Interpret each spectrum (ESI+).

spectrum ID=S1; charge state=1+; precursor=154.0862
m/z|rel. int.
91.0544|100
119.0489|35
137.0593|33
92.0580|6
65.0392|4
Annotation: [M+H]+ of Dopamine (C8H11NO2); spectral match. NCCc1ccc(O)c(O)c1 Stereochemistry is not determined. Compound class: Phenols. Observed at 21 s.
Fragment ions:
  137.0593: C8H9O2+
  119.0489: C8H7O+
  91.0544: C7H7+ benzyl/tropylium
  65.0392: C5H5+

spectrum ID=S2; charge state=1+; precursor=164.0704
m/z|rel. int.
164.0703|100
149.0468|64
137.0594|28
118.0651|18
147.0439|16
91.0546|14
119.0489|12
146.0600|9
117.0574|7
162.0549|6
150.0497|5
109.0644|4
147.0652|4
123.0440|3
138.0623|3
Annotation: C9H10NO2+; most likely C9H9NO2 as [M+H]+. No structure assigned. Observed at 24 s.
Chance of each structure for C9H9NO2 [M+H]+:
  3,4-dihydroisoquinoline-6,7-diol, Oc1cc2c(cc1O)CCN=C2, p=0.28
  3,4-dihydroisoquinoline-7,8-diol, Oc1ccc2c(c1O)C=NCC2, p=0.06
  something else, p=0.66
Fragment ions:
  164.0703: C9H10NO2+ (precursor)
  149.0468: C8H7NO2+•
  147.0439: C9H7O2+
  146.0600: C9H8NO+
  137.0594: C8H9O2+
  123.0440: C7H7O2+
  119.0489: C8H7O+
  118.0651: C8H8N+
  117.0574: C8H7N+•
  109.0644: C7H9O+
  91.0546: C7H7+

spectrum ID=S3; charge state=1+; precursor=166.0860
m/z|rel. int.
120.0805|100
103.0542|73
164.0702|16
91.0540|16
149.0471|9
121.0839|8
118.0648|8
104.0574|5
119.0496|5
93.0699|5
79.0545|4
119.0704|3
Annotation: Level 3: C9H11NO2 | [M+H]+ | Phenylalanine or isomer | NC(Cc1ccccc1)C(=O)O. Belongs to Organic acids and derivatives / Carboxylic acids and derivatives. Observed at 29 s.
Fragment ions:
  120.0805: C8H10N+
  118.0648: C8H8N+
  103.0542: C8H7+
  93.0699: C7H9+
  91.0540: C7H7+
  79.0545: C6H7+

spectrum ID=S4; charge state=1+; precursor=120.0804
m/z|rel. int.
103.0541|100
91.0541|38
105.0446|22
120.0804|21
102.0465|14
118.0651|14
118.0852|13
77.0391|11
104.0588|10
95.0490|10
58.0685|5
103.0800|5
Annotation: Composition C8H10N+; not identified further. Observed at 31 s.
Fragment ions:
  120.0804: C8H10N+ (precursor)
  103.0541: C8H7+
  102.0465: C8H6+•
  91.0541: C7H7+
  77.0391: C6H5+

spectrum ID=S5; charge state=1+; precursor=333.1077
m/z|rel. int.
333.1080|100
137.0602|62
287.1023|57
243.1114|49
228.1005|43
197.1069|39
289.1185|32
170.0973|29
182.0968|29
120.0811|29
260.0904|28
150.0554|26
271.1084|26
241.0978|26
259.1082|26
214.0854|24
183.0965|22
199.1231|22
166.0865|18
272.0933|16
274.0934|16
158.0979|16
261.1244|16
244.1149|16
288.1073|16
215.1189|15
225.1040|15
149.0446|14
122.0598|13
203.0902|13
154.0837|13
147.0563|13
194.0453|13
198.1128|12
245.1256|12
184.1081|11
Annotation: Ion formula probably C16H17N2O6+. Observed at 33 s.
Fragment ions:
  333.1080: C16H17N2O6+ (precursor)
  289.1185: C15H17N2O4+
  287.1023: C15H15N2O4+
  274.0934: C14H14N2O4+•
  271.1084: C15H15N2O3+
  260.0904: C14H14NO4+
  259.1082: C14H15N2O3+
  243.1114: C14H15N2O2+
  241.0978: C14H13N2O2+
  214.0854: C13H12NO2+
  199.1231: C13H15N2+
  197.1069: C13H13N2+
  194.0453: C9H8NO4+
  182.0968: C13H12N+
  166.0865: C9H12NO2+
  150.0554: C8H8NO2+
  149.0446: C5H9O5+
  137.0602: C8H9O2+
  122.0598: C7H8NO+
  120.0811: C8H10N+

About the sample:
Source given for the study: food metagenome
MS platform: maXis
Sample metadata: extract: ethanol; food description: beet; method: C18 RP-UHPLC, positive mode LC-MS/MS, Bruker maXis Impact; material: Beets_cooked_NS_as_to_form_NS_as_to_fat_added_in_cooking
Study: GFOP - Food - Plate22 grain complex
MassIVE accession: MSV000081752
